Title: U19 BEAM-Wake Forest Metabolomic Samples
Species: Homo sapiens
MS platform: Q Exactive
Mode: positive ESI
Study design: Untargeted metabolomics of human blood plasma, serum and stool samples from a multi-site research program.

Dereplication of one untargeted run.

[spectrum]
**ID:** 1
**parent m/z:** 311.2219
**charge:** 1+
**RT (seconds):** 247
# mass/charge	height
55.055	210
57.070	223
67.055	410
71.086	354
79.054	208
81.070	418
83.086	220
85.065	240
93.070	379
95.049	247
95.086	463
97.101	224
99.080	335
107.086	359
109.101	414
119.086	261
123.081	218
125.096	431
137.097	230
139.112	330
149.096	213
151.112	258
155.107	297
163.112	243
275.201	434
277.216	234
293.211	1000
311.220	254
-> Ion formula C18H31O4+; adduct and structure open.
Fragment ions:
311.220 precursor
293.211 C18H29O3+ (loss of H2O)
275.201 C18H27O2+ (loss of 2 H2O)
163.112 C11H15O+ (loss of C7H16O3)
155.107 C9H15O2+ (loss of C9H16O2)
151.112 C10H15O+ (loss of C8H16O3)
149.096 C10H13O+ (loss of C8H18O3)
139.112 C9H15O+ (loss of C9H16O3)
137.097 C9H13O+ (loss of C9H18O3)
125.096 C8H13O+ (loss of C10H18O3)
123.081 C8H11O+ (loss of C10H20O3)
119.086 C9H11+ (loss of C9H20O4)
109.101 C8H13+
107.086 C8H11+
99.080 C6H11O+
97.101 C7H13+
95.086 C7H11+
95.049 C6H7O+
93.070 C7H9+
85.065 C5H9O+
83.086 C6H11+
81.070 C6H9+
79.054 C6H7+
71.086 C5H11+
67.055 C5H7+
57.070 C4H9+
55.055 C4H7+

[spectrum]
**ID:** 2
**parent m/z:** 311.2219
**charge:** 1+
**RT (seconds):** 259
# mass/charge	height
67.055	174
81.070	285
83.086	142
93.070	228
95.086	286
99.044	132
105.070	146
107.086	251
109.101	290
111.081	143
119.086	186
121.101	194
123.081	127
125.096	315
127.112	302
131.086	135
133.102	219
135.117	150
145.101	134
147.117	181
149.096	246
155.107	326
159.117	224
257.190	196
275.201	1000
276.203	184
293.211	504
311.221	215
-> Ion formula C18H31O4+; adduct and structure open. Class: Fatty Acyls.
Fragment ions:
311.221 precursor
293.211 C18H29O3+ (loss of H2O)
275.201 C18H27O2+ (loss of 2 H2O)
257.190 C18H25O+ (loss of 3 H2O)
159.117 C12H15+ (loss of C6H16O4)
155.107 C9H15O2+ (loss of C9H16O2)
149.096 C10H13O+ (loss of C8H18O3)
147.117 C11H15+ (loss of C7H16O4)
145.101 C11H13+ (loss of C7H18O4)
135.117 C10H15+ (loss of C8H16O4)
133.102 C10H13+ (loss of C8H18O4)
131.086 C10H11+ (loss of C8H20O4)
127.112 C8H15O+ (loss of C10H16O3)
125.096 C8H13O+ (loss of C10H18O3)
123.081 C8H11O+ (loss of C10H20O3)
121.101 C9H13+ (loss of C9H18O4)
119.086 C9H11+ (loss of C9H20O4)
111.081 C7H11O+
109.101 C8H13+
107.086 C8H11+
105.070 C8H9+
99.044 C5H7O2+
95.086 C7H11+
93.070 C7H9+
83.086 C6H11+
81.070 C6H9+
67.055 C5H7+

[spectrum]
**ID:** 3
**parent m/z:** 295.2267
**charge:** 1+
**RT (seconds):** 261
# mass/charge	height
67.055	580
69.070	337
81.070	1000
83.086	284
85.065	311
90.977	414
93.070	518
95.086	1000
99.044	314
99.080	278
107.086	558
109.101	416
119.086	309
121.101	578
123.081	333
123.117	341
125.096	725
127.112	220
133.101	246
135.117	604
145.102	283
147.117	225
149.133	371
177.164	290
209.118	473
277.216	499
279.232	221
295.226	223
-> Ion formula C18H31O3+; adduct and structure open.
Fragment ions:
295.226 precursor
277.216 C18H29O2+ (loss of H2O)
209.118 C12H17O3+ (loss of C6H14)
177.164 C13H21+ (loss of C5H10O3)
149.133 C11H17+ (loss of C7H14O3)
147.117 C11H15+ (loss of C7H16O3)
145.102 C11H13+ (loss of C7H18O3)
135.117 C10H15+ (loss of C8H16O3)
133.101 C10H13+ (loss of C8H18O3)
127.112 C8H15O+ (loss of C10H16O2)
125.096 C8H13O+ (loss of C10H18O2)
123.117 C9H15+ (loss of C9H16O3)
123.081 C8H11O+ (loss of C10H20O2)
121.101 C9H13+ (loss of C9H18O3)
119.086 C9H11+ (loss of C9H20O3)
109.101 C8H13+ (loss of C10H18O3)
107.086 C8H11+ (loss of C10H20O3)
99.080 C6H11O+ (loss of C12H20O2)
99.044 C5H7O2+ (loss of C13H24O)
95.086 C7H11+
93.070 C7H9+
85.065 C5H9O+
83.086 C6H11+
81.070 C6H9+
69.070 C5H9+
67.055 C5H7+

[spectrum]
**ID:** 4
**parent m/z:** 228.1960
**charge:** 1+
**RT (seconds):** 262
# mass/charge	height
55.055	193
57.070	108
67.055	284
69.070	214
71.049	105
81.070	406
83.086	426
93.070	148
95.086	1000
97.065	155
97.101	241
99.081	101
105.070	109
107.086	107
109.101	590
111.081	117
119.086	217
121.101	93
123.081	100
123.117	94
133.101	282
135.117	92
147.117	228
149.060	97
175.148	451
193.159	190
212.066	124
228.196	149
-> Ion formula C13H26NO2+; adduct and structure open. Class: Fatty Acyls.
Fragment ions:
228.196 precursor
193.159 C13H21O+ (loss of H2O + NH3)
175.148 C13H19+ (loss of 2 H2O + NH3)
147.117 C11H15+ (loss of C2H11NO2)
135.117 C10H15+ (loss of C3H11NO2)
133.101 C10H13+ (loss of C3H13NO2)
123.117 C9H15+ (loss of C4H11NO2)
123.081 C8H11O+ (loss of C5H15NO)
121.101 C9H13+ (loss of C4H13NO2)
119.086 C9H11+ (loss of C4H15NO2)
111.081 C7H11O+ (loss of C6H15NO)
109.101 C8H13+ (loss of C5H13NO2)
107.086 C8H11+ (loss of C5H15NO2)
105.070 C8H9+ (loss of C5H17NO2)
99.081 C6H11O+ (loss of C7H15NO)
97.101 C7H13+ (loss of C6H13NO2)
97.065 C6H9O+ (loss of C7H17NO)
95.086 C7H11+ (loss of C6H15NO2)
93.070 C7H9+ (loss of C6H17NO2)
83.086 C6H11+ (loss of C7H15NO2)
81.070 C6H9+ (loss of C7H17NO2)
71.049 C4H7O+ (loss of C9H19NO)
69.070 C5H9+ (loss of C8H17NO2)
67.055 C5H7+ (loss of C8H19NO2)
57.070 C4H9+ (loss of C9H17NO2)
55.055 C4H7+ (loss of C9H19NO2)

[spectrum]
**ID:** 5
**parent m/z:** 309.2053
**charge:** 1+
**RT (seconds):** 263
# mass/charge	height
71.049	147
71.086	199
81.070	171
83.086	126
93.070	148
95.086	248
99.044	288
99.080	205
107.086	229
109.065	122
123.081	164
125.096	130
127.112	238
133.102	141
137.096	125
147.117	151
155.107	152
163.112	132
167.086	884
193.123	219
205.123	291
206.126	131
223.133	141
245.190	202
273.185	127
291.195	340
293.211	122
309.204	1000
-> Unassigned.

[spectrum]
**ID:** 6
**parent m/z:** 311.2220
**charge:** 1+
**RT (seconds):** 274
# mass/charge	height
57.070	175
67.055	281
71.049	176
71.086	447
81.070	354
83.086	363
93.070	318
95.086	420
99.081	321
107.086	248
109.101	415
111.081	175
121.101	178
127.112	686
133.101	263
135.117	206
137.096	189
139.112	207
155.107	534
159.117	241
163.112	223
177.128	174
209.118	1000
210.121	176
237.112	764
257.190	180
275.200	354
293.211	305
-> Ion formula C18H31O4+; adduct and structure open.
Fragment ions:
293.211 C18H29O3+ (loss of H2O)
275.200 C18H27O2+ (loss of 2 H2O)
257.190 C18H25O+ (loss of 3 H2O)
209.118 C12H17O3+ (loss of C6H14O)
177.128 C12H17O+ (loss of C6H14O3)
163.112 C11H15O+ (loss of C7H16O3)
159.117 C12H15+ (loss of C6H16O4)
155.107 C9H15O2+ (loss of C9H16O2)
139.112 C9H15O+ (loss of C9H16O3)
137.096 C9H13O+ (loss of C9H18O3)
135.117 C10H15+ (loss of C8H16O4)
133.101 C10H13+ (loss of C8H18O4)
127.112 C8H15O+ (loss of C10H16O3)
121.101 C9H13+ (loss of C9H18O4)
111.081 C7H11O+
109.101 C8H13+
107.086 C8H11+
99.081 C6H11O+
95.086 C7H11+
93.070 C7H9+
83.086 C6H11+
81.070 C6H9+
71.086 C5H11+
71.049 C4H7O+
67.055 C5H7+
57.070 C4H9+

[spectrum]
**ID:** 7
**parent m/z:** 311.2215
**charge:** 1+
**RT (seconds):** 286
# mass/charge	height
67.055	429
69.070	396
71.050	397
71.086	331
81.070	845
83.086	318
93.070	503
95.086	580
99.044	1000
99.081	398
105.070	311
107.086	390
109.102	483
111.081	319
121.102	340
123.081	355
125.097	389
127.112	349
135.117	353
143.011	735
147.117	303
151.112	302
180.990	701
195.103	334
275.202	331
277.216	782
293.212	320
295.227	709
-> Ion formula C18H31O4+; adduct and structure open.
Fragment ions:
293.212 C18H29O3+ (loss of H2O)
275.202 C18H27O2+ (loss of 2 H2O)
195.103 C11H15O3+ (loss of C7H16O)
151.112 C10H15O+ (loss of C8H16O3)
147.117 C11H15+ (loss of C7H16O4)
135.117 C10H15+ (loss of C8H16O4)
127.112 C8H15O+ (loss of C10H16O3)
125.097 C8H13O+ (loss of C10H18O3)
123.081 C8H11O+ (loss of C10H20O3)
121.102 C9H13+ (loss of C9H18O4)
111.081 C7H11O+
109.102 C8H13+
107.086 C8H11+
105.070 C8H9+
99.081 C6H11O+
99.044 C5H7O2+
95.086 C7H11+
93.070 C7H9+
83.086 C6H11+
81.070 C6H9+
71.086 C5H11+
71.050 C4H7O+
69.070 C5H9+
67.055 C5H7+
Structure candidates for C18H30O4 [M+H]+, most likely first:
Sterebin A, CC(=O)C=CC1C(C)(O)C(O)C(O)C2C(C)(C)CCCC21C 9%
something else 91%

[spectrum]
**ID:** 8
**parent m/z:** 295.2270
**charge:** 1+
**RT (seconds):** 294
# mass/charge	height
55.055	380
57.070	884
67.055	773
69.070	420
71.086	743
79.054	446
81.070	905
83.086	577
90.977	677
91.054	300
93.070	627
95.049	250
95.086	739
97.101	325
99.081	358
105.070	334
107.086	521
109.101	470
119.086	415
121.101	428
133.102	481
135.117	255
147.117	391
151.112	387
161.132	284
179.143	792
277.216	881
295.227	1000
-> Ion formula C18H31O3+; adduct and structure open. Class: Fatty Acyls.
Fragment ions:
295.227 precursor
277.216 C18H29O2+ (loss of H2O)
179.143 C12H19O+ (loss of C6H12O2)
161.132 C12H17+ (loss of C6H14O3)
151.112 C10H15O+ (loss of C8H16O2)
147.117 C11H15+ (loss of C7H16O3)
135.117 C10H15+ (loss of C8H16O3)
133.102 C10H13+ (loss of C8H18O3)
121.101 C9H13+ (loss of C9H18O3)
119.086 C9H11+ (loss of C9H20O3)
109.101 C8H13+ (loss of C10H18O3)
107.086 C8H11+ (loss of C10H20O3)
105.070 C8H9+ (loss of C10H22O3)
99.081 C6H11O+ (loss of C12H20O2)
97.101 C7H13+ (loss of C11H18O3)
95.086 C7H11+
95.049 C6H7O+
93.070 C7H9+
91.054 C7H7+
83.086 C6H11+
81.070 C6H9+
79.054 C6H7+
71.086 C5H11+
69.070 C5H9+
67.055 C5H7+
57.070 C4H9+
55.055 C4H7+

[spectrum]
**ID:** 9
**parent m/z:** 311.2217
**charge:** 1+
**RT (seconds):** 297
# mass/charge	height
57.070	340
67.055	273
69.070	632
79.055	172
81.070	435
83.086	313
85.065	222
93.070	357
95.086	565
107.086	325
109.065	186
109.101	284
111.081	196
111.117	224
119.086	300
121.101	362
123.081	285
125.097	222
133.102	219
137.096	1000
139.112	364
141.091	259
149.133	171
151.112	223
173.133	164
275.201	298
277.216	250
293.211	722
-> Ion formula C18H31O4+; adduct and structure open.
Fragment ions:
293.211 C18H29O3+ (loss of H2O)
275.201 C18H27O2+ (loss of 2 H2O)
151.112 C10H15O+ (loss of C8H16O3)
149.133 C11H17+ (loss of C7H14O4)
141.091 C8H13O2+ (loss of C10H18O2)
139.112 C9H15O+ (loss of C9H16O3)
137.096 C9H13O+ (loss of C9H18O3)
133.102 C10H13+ (loss of C8H18O4)
125.097 C8H13O+ (loss of C10H18O3)
123.081 C8H11O+ (loss of C10H20O3)
121.101 C9H13+ (loss of C9H18O4)
119.086 C9H11+ (loss of C9H20O4)
111.117 C8H15+
111.081 C7H11O+
109.101 C8H13+
109.065 C7H9O+
107.086 C8H11+
95.086 C7H11+
93.070 C7H9+
85.065 C5H9O+
83.086 C6H11+
81.070 C6H9+
79.055 C6H7+
69.070 C5H9+
67.055 C5H7+
57.070 C4H9+

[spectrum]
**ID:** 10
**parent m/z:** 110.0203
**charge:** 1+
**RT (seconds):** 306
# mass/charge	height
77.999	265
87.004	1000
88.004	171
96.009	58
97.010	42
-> No confident match or formula.

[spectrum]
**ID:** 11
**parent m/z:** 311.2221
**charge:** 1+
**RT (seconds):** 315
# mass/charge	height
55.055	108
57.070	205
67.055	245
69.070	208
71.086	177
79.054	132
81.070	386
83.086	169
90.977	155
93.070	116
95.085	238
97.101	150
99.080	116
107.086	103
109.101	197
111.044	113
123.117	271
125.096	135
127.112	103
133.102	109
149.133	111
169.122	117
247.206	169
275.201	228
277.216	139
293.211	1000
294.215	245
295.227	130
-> Level 3: related to the [M+H-H2O]+ ion of 8-hydroxy-8-(3-octyloxiran-2-yl)octanoic acid, CCCCCCCCC1OC1C(O)CCCCCCC(=O)O, with +O -H2 (+13.9793 Da). Ion formula C18H31O4+. The formula is firmer than the structure.
Fragment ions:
293.211 C18H29O3+ (loss of H2O)
275.201 C18H27O2+ (loss of 2 H2O)
247.206 C17H27O+ (loss of CH2O2 + H2O)
169.122 C10H17O2+ (loss of C8H14O2)
149.133 C11H17+ (loss of C7H14O4)
125.096 C8H13O+ (loss of C10H18O3)
123.117 C9H15+ (loss of C9H16O4)
111.044 C6H7O2+
109.101 C8H13+
107.086 C8H11+
99.080 C6H11O+
97.101 C7H13+
95.085 C7H11+
93.070 C7H9+
83.086 C6H11+
81.070 C6H9+
79.054 C6H7+
71.086 C5H11+
69.070 C5H9+
67.055 C5H7+
57.070 C4H9+
55.055 C4H7+

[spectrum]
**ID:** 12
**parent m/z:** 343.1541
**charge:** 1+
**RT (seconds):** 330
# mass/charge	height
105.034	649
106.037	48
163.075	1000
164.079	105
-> Ion formula C20H23O5+; adduct and structure open. Class: Benzene and substituted derivatives.
Fragment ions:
163.075 C10H11O2+ (loss of C10H12O3)
105.034 C7H5O+
